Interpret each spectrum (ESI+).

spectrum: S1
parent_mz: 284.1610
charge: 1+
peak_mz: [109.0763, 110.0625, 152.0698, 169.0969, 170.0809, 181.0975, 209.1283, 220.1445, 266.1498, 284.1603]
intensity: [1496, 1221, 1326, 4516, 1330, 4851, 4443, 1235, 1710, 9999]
annotation: ["C6H9N2+", null, null, "C8H13N2O2+", "C8H12NO3+", "C9H13N2O2+", "C11H17N2O2+ (loss of C2H5NO2)", "C12H18N3O+ (loss of CH2O2 + H2O)", "C13H20N3O3+ (loss of H2O)", "C13H22N3O4+ (precursor)"]
Annotation: C13H22N3O4+; most likely C13H21N3O4 as [M+H]+. No structure assigned. (p = 0.83). Retention time: 21 s.

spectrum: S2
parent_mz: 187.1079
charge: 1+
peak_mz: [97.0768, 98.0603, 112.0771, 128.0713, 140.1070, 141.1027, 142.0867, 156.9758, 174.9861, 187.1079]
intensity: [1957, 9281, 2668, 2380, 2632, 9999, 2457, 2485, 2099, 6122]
annotation: ["C5H9N2+ (loss of C3H6O3)", "C5H8NO+ (loss of C3H7NO2)", "C6H10NO+ (loss of C2H5NO2)", "C6H10NO2+ (loss of C2H5NO)", null, "C7H13N2O+ (loss of CH2O2)", "C7H12NO2+ (loss of CH3NO)", null, null, "C8H15N2O3+ (precursor)"]
Annotation: Composition C8H15N2O3+; not identified further. (p = 0.98). Retention time: 16 s.

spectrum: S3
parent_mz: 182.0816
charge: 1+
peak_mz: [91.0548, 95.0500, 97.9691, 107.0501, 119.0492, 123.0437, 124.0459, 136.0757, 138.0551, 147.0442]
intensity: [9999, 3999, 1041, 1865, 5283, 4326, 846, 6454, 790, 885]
annotation: ["C7H7+ (loss of C2H5NO3)", "C6H7O+ (loss of C3H5NO2)", null, "C7H7O+ (loss of C2H5NO2)", "C8H7O+ (loss of CH5NO2)", null, null, "C8H10NO+ (loss of CH2O2)", null, "C9H7O2+ (loss of H2O + NH3)"]
Annotation: Level 3: C9H11NO3 | [M+H]+ | Tyrosine or isomer | NC(Cc1ccc(O)cc1)C(=O)O. Retention time: 22 s.

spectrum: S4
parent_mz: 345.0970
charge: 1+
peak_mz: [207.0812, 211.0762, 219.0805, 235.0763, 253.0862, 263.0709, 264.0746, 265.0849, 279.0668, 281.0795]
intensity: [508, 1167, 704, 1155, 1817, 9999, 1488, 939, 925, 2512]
annotation: ["C15H11O+", "C14H11O2+", "C16H11O+", "C16H11O2+", "C16H13O3+ (loss of C2H4O4)", "C17H11O3+ (loss of CH6O4)", null, "C17H13O3+ (loss of CH4O4)", "C17H11O4+ (loss of CH6O3)", "C17H13O4+ (loss of CH2O2 + H2O)"]
Annotation: C18H17O7+; most likely C18H16O7 as [M+H]+. No structure assigned. (p = 0.98). Retention time: 182 s.

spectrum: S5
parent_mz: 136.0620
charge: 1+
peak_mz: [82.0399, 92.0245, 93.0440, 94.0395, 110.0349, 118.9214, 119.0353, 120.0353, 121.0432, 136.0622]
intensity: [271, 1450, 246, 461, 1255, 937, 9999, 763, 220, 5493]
annotation: [null, "C4H2N3+ (loss of CH4N2)", null, "C4H4N3+ (loss of CH2N2)", null, null, "C5H3N4+ (loss of NH3)", null, null, "C5H6N5+ (precursor)"]
Annotation: Composition C5H6N5+; not identified further. (p = 1.00). Retention time: 19 s.

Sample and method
Source: Ceratotherium simum simum
Acquired on: maXis
Study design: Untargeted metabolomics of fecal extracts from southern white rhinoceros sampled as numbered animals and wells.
Sample: extract: methanol; material: feces; method: C18 RP-UHPLC, positive mode, Bruker maXis Impact
Dataset: SD Zoo - TheWilds - Maxis
